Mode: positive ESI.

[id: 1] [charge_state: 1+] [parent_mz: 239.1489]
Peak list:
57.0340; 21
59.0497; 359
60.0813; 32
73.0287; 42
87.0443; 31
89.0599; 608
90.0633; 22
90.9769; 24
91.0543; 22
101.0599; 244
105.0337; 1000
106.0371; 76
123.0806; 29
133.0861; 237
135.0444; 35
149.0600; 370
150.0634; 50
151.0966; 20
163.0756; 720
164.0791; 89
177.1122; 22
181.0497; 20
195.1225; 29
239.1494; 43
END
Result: Ion formula C10H23O6+; adduct and structure open. Possibly formed in the source. (p = 0.97). RT 55 s.
Peak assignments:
239.1494 C10H23O6+ (precursor)
133.0861 C6H13O3+
105.0337 C7H5O+
101.0599 C5H9O2+
89.0599 C4H9O2+
73.0287 C3H5O2+
59.0497 C3H7O+

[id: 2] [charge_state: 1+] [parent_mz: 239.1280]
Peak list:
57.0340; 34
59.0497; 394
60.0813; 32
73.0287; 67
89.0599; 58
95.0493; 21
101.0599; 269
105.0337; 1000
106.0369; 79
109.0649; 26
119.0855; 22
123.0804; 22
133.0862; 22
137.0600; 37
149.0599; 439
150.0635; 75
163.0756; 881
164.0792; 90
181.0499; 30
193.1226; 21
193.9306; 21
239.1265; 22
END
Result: C13H19O4+; most likely C13H18O4 as [M+H]+. No structure assigned. (p = 0.71). RT 50 s.
Peak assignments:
239.1265 C13H19O4+ (precursor)
163.0756 C10H11O2+ (C3H8O2 lost)
149.0599 C9H9O2+ (C4H10O2 lost)
105.0337 C7H5O+
101.0599 C5H9O2+
89.0599 C4H9O2+
73.0287 C3H5O2+
59.0497 C3H7O+

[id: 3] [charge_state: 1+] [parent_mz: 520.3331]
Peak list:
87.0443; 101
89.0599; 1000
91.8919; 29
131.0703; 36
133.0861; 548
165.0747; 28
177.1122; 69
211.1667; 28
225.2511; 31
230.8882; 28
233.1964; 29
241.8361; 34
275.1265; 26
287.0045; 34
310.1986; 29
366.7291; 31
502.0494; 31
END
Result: Level 3: C22H46O12 | [M+NH4]+ | undecaethylene glycol or isomer | OCCOCCOCCOCCOCCOCCOCCOCCOCCOCCOCCO. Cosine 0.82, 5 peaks. RT 152 s.
Peak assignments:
177.1122 C8H17O4+
133.0861 C6H13O3+
131.0703 C6H11O3+
89.0599 C4H9O2+
87.0443 C4H7O2+

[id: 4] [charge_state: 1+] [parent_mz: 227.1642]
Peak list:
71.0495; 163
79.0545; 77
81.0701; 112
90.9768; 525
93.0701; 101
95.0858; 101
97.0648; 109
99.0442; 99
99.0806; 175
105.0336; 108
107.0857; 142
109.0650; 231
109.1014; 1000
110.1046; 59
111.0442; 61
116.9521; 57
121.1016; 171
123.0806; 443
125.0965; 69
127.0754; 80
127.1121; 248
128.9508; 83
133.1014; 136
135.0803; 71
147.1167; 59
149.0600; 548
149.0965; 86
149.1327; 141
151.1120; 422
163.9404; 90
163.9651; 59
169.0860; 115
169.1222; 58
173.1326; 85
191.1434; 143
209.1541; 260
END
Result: C13H23O3+; most likely C13H22O3 as [M+H]+. No structure assigned. (p = 0.94). RT 161 s.
Peak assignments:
209.1541 C13H21O2+ (H2O lost)
191.1434 C13H19O+ (2 H2O lost)
173.1326 C13H17+ (3 H2O lost)
169.1222 C10H17O2+ (C3H6O lost)
169.0860 C9H13O3+ (C4H10 lost)
151.1120 C10H15O+ (C3H8O2 lost)
149.1327 C11H17+ (C2H6O3 lost)
149.0965 C10H13O+ (C3H10O2 lost)
147.1167 C11H15+ (C2H8O3 lost)
133.1014 C10H13+ (C3H10O3 lost)
127.1121 C8H15O+
127.0754 C7H11O2+
125.0965 C8H13O+
123.0806 C8H11O+
121.1016 C9H13+
111.0442 C6H7O2+
109.1014 C8H13+
109.0650 C7H9O+
107.0857 C8H11+
105.0336 C7H5O+
99.0806 C6H11O+
99.0442 C5H7O2+
97.0648 C6H9O+
95.0858 C7H11+
93.0701 C7H9+
81.0701 C6H9+
79.0545 C6H7+
71.0495 C4H7O+

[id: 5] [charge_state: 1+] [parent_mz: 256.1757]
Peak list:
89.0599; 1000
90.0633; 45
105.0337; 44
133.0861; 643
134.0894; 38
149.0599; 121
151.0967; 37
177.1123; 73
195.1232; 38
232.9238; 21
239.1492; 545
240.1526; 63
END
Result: [M+NH4]+ of C10H22O6: pentaethylene glycol, OCCOCCOCCOCCOCCO. Likely class: Organooxygen compounds. (p = 0.90). RT 56 s.
Peak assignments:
239.1492 C10H23O6+ (NH3 lost)
177.1123 C8H17O4+ (piece *CCOCCOCCOCCO)
133.0861 C6H13O3+ (piece *CCOCCOCCO)
105.0337 C7H5O+
89.0599 C4H9O2+ (piece *CCOCCO)
Structure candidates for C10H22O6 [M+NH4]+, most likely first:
pentaethylene glycol, OCCOCCOCCOCCOCCO: 0.90
not listed: 0.10

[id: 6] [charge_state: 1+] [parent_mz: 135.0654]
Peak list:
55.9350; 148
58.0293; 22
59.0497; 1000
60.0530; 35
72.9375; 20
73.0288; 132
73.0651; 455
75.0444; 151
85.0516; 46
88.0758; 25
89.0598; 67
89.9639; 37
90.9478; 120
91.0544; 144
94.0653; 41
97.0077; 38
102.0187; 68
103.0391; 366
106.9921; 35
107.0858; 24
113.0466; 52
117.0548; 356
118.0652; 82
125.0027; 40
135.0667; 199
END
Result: C5H11O4+; most likely C5H10O4 as [M+H]+. No structure assigned. (p = 0.99). RT 27 s.
Peak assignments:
135.0667 C5H11O4+ (precursor)
117.0548 C5H9O3+ (H2O lost)
103.0391 C4H7O3+ (CH4O lost)
89.0598 C4H9O2+ (CH2O2 lost)
75.0444 C3H7O2+ (C2H4O2 lost)
73.0651 C4H9O+ (CH2O3 lost)
73.0288 C3H5O2+ (C2H6O2 lost)
59.0497 C3H7O+ (C2H4O3 lost)

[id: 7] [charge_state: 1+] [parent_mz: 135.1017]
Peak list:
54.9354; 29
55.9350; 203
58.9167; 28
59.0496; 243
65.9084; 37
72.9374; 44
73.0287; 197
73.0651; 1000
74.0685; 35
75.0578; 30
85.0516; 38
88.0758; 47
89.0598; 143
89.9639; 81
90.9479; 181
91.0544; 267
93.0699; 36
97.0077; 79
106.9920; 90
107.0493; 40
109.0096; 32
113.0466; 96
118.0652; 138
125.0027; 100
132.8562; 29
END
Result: C6H15O3+; most likely C6H14O3 as [M+H]+. No structure assigned. (p = 0.97). RT 74 s.
Peak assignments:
89.0598 C4H9O2+ (C2H6O lost)
73.0651 C4H9O+ (C2H6O2 lost)
73.0287 C3H5O2+ (C3H10O lost)
59.0496 C3H7O+ (C3H8O2 lost)

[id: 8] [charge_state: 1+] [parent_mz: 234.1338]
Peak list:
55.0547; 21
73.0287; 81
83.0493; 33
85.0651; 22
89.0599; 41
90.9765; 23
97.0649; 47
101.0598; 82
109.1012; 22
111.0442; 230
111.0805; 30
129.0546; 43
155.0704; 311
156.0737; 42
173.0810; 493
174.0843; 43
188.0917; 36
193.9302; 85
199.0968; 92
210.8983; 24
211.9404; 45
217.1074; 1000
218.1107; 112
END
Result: Ion formula C10H20NO5+; adduct and structure open. (p = 1.00). RT 156 s.
Peak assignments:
217.1074 C10H17O5+ (NH3 lost)
199.0968 C10H15O4+ (H2O + NH3 lost)
173.0810 C8H13O4+ (C2H7NO lost)
155.0704 C8H11O3+ (C2H9NO2 lost)
129.0546 C6H9O3+
111.0442 C6H7O2+
101.0598 C5H9O2+
97.0649 C6H9O+
89.0599 C4H9O2+
73.0287 C3H5O2+

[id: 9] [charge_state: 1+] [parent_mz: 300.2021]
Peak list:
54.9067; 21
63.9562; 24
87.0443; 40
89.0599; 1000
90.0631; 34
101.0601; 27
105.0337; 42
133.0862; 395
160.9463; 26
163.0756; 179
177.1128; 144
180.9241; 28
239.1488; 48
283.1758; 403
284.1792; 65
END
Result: [M+NH4]+ of C12H26O7: Hexaethylene glycol, OCCOCCOCCOCCOCCOCCO. Likely class: Organooxygen compounds. (p = 0.92). RT 106 s.
Peak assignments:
283.1758 C12H27O7+ (NH3 lost)
239.1488 C10H23O6+ (piece *OCCOCCOCCOCCOCCO)
163.0756 C10H11O2+
133.0862 C6H13O3+ (piece *CCOCCOCCO)
105.0337 C7H5O+
89.0599 C4H9O2+ (piece *CCOCCO)
Structure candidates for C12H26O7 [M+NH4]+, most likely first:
Hexaethylene glycol, OCCOCCOCCOCCOCCOCCO: 0.92
not listed: 0.08

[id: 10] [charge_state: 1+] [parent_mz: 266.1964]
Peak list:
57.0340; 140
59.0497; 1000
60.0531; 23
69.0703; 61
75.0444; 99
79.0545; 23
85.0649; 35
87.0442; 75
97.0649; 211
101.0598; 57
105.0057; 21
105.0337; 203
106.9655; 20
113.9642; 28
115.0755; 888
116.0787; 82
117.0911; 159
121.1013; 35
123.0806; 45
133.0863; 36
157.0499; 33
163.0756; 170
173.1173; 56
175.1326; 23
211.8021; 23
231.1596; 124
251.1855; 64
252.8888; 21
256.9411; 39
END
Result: C12H28NO5+; most likely C12H24O5 as [M+NH4]+. No structure assigned. (p = 0.97). RT 155 s.
Peak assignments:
231.1596 C12H23O4+ (H2O + NH3 lost)
173.1173 C9H17O3+ (C3H11NO2 lost)
123.0806 C8H11O+
117.0911 C6H13O2+
115.0755 C6H11O2+
105.0337 C7H5O+
101.0598 C5H9O2+
97.0649 C6H9O+
87.0442 C4H7O2+
75.0444 C3H7O2+
69.0703 C5H9+
59.0497 C3H7O+
57.0340 C3H5O+

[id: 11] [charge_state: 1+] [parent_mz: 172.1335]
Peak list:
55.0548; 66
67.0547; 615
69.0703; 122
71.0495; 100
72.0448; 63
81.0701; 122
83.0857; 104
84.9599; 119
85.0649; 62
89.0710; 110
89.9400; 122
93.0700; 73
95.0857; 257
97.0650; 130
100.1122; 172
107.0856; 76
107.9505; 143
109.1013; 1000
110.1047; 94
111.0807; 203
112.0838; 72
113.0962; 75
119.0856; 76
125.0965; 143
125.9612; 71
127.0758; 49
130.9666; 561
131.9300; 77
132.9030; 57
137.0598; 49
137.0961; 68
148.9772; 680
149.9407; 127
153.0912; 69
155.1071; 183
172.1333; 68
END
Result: C9H18NO2+; most likely C9H14O2 as [M+NH4]+. No structure assigned. (p = 0.92). RT 150 s.
Peak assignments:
172.1333 C9H18NO2+ (precursor)
155.1071 C9H15O2+ (NH3 lost)
137.0961 C9H13O+ (H2O + NH3 lost)
127.0758 C7H11O2+ (C2H7N lost)
125.0965 C8H13O+ (CH5NO lost)
119.0856 C9H11+ (2 H2O + NH3 lost)
113.0962 C7H13O+ (C2H5NO lost)
111.0807 C7H11O+ (C2H7NO lost)
109.1013 C8H13+ (CH5NO2 lost)
107.0856 C8H11+ (CH7NO2 lost)
97.0650 C6H9O+ (C3H9NO lost)
95.0857 C7H11+ (C2H7NO2 lost)
93.0700 C7H9+ (C2H9NO2 lost)
85.0649 C5H9O+ (C4H9NO lost)
83.0857 C6H11+ (C3H7NO2 lost)
81.0701 C6H9+ (C3H9NO2 lost)
71.0495 C4H7O+
69.0703 C5H9+
67.0547 C5H7+
55.0548 C4H7+

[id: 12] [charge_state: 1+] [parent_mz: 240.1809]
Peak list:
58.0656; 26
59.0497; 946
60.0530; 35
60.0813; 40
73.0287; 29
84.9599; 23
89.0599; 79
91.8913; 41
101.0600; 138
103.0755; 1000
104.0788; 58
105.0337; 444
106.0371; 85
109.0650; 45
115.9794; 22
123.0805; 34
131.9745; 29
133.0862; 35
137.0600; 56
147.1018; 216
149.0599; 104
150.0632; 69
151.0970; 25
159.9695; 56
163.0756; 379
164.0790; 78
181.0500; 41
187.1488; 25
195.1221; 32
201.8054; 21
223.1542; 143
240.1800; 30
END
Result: [M+NH4]+ of C10H22O5: Tetraglyme, COCCOCCOCCOCCOC. (p = 0.94). RT 136 s.
Peak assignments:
240.1800 C10H26NO5+ (precursor)
223.1542 C10H23O5+ (NH3 lost)
147.1018 C7H15O3+ (piece *CCOCCOCCOC)
109.0650 C7H9O+
103.0755 C5H11O2+ (piece *CCOCCOC)
101.0600 C5H9O2+
89.0599 C4H9O2+ (piece *COCCOC)
59.0497 C3H7O+
Structure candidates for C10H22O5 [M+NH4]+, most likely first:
Tetraglyme, COCCOCCOCCOCCOC: 0.94
not listed: 0.06

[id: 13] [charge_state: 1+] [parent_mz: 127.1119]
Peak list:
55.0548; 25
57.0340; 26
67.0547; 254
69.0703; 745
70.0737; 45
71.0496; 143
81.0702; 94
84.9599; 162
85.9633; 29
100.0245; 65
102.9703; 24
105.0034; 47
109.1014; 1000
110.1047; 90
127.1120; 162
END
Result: Ion formula C8H15O+; adduct and structure open. (p = 1.00). RT 143 s.
Peak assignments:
127.1120 C8H15O+ (precursor)
109.1014 C8H13+ (H2O lost)
81.0702 C6H9+ (C2H6O lost)
71.0496 C4H7O+ (C4H8 lost)
69.0703 C5H9+ (C3H6O lost)
67.0547 C5H7+ (C3H8O lost)
Structure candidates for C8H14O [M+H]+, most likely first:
sulcatone, CC(=O)CCC=C(C)C: 0.32
5-Octen-2-one, CCC=CCCC(C)=O: 0.05
5-Methyl-5-hepten-2-one, CC=C(C)CCC(C)=O: 0.05
not listed: 0.58

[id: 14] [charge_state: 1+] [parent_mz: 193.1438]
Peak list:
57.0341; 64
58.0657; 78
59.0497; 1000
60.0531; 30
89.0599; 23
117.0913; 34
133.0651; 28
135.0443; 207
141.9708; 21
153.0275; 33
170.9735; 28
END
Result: C9H21O4+; most likely C9H20O4 as [M+H]+. No structure assigned. Likely class: Organooxygen compounds. (p = 0.98). RT 123 s.
Peak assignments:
59.0497 C3H7O+
57.0341 C3H5O+
Structure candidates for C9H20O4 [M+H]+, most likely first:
2-[2-(2-hydroxypropoxy)propoxy]propan-1-ol, CC(O)COC(C)COC(C)CO: 0.34
3-[3-(3-hydroxypropoxy)propoxy]propan-1-ol, OCCCOCCCOCCCO: 0.28
1-[2-(2-hydroxypropoxy)propoxy]propan-2-ol, CC(O)COCC(C)OCC(C)O: 0.05
not listed: 0.33

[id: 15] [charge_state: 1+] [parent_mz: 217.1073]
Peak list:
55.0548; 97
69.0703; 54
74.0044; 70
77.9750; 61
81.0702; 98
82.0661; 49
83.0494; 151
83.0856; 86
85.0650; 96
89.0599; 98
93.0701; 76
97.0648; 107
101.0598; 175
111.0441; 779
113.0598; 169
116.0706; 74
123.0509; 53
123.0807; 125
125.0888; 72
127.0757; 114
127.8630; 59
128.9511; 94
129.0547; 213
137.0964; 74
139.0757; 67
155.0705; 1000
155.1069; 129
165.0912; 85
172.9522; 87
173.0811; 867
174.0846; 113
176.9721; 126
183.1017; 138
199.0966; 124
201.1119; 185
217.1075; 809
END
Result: Ion formula C10H17O5+; adduct and structure open. (p = 0.99). RT 157 s.
Peak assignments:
217.1075 C10H17O5+ (precursor)
199.0966 C10H15O4+ (H2O lost)
173.0811 C8H13O4+ (C2H4O lost)
155.1069 C9H15O2+ (CH2O3 lost)
155.0705 C8H11O3+ (C2H6O2 lost)
139.0757 C8H11O2+ (C2H6O3 lost)
137.0964 C9H13O+ (CH4O4 lost)
129.0547 C6H9O3+ (C4H8O2 lost)
127.0757 C7H11O2+ (C3H6O3 lost)
123.0807 C8H11O+ (C2H6O4 lost)
113.0598 C6H9O2+
111.0441 C6H7O2+
101.0598 C5H9O2+
97.0648 C6H9O+
93.0701 C7H9+
89.0599 C4H9O2+
85.0650 C5H9O+
83.0856 C6H11+
83.0494 C5H7O+
81.0702 C6H9+
69.0703 C5H9+
55.0548 C4H7+

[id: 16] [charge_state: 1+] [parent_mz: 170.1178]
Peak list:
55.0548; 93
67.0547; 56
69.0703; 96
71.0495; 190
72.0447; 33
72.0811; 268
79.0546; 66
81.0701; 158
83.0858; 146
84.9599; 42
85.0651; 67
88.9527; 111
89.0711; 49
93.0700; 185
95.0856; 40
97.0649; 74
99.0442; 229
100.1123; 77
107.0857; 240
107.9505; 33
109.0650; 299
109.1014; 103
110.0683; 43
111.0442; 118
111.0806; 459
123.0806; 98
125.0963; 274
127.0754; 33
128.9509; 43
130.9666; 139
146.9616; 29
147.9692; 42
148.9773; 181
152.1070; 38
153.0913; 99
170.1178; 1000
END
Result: Ion formula C9H16NO2+; adduct and structure open. (p = 0.98). RT 139 s.
Peak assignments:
170.1178 C9H16NO2+ (precursor)
153.0913 C9H13O2+ (NH3 lost)
152.1070 C9H14NO+ (H2O lost)
127.0754 C7H11O2+ (C2H5N lost)
125.0963 C8H13O+ (CH3NO lost)
123.0806 C8H11O+ (CH5NO lost)
111.0806 C7H11O+ (C2H5NO lost)
111.0442 C6H7O2+ (C3H9N lost)
109.1014 C8H13+ (CH3NO2 lost)
109.0650 C7H9O+ (C2H7NO lost)
107.0857 C8H11+ (CH5NO2 lost)
100.1123 C6H14N+ (C3H2O2 lost)
99.0442 C5H7O2+ (C4H9N lost)
97.0649 C6H9O+ (C3H7NO lost)
95.0856 C7H11+ (C2H5NO2 lost)
93.0700 C7H9+ (C2H7NO2 lost)
85.0651 C5H9O+ (C4H7NO lost)
83.0858 C6H11+ (C3H5NO2 lost)
81.0701 C6H9+ (C3H7NO2 lost)
79.0546 C6H7+ (C3H9NO2 lost)
72.0811 C4H10N+ (C5H6O2 lost)
72.0447 C3H6NO+ (C6H10O lost)
71.0495 C4H7O+ (C5H9NO lost)
69.0703 C5H9+
67.0547 C5H7+
55.0548 C4H7+
Structure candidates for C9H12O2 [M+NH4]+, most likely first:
Cc1ccc(C(C)CC=O)o1: 0.14
not listed: 0.86

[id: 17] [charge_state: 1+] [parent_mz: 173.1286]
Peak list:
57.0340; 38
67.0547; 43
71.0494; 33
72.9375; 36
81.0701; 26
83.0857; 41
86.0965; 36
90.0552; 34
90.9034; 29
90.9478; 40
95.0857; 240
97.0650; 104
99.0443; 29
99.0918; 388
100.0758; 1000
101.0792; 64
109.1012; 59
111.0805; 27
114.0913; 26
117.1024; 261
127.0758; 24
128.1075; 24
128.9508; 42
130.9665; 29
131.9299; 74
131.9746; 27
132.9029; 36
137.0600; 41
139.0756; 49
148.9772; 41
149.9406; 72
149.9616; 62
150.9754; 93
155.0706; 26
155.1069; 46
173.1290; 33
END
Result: C8H17N2O2+; most likely C8H16N2O2 as [M+H]+. No structure assigned. (p = 0.98). RT 35 s.
Peak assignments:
173.1290 C8H17N2O2+ (precursor)
117.1024 C5H13N2O+ (C3H4O lost)
100.0758 C5H10NO+ (C3H7NO lost)
99.0918 C5H11N2+ (C3H6O2 lost)
97.0650 C6H9O+ (C2H8N2O lost)
95.0857 C7H11+ (CH6N2O2 lost)
83.0857 C6H11+ (C2H6N2O2 lost)
67.0547 C5H7+
Structure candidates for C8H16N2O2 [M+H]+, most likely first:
N-[2-(propanoylamino)ethyl]propanamide, CCC(=O)NCCNC(=O)CC: 0.13
not listed: 0.87

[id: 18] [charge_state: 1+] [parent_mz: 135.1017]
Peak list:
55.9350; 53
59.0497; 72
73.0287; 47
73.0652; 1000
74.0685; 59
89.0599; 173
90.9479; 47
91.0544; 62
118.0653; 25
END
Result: C6H15O3+; most likely C6H14O3 as [M+H]+. No structure assigned. (p = 0.98). RT 52 s.
Peak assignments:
89.0599 C4H9O2+ (C2H6O lost)
73.0652 C4H9O+ (C2H6O2 lost)
73.0287 C3H5O2+ (C3H10O lost)
59.0497 C3H7O+ (C3H8O2 lost)

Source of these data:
Acquired on: Q Exactive
Sample: run type: blank; method: C18 positive mode DDA Q Exactive
Data set: Maternal Infant Mouse Antibiotics
Repository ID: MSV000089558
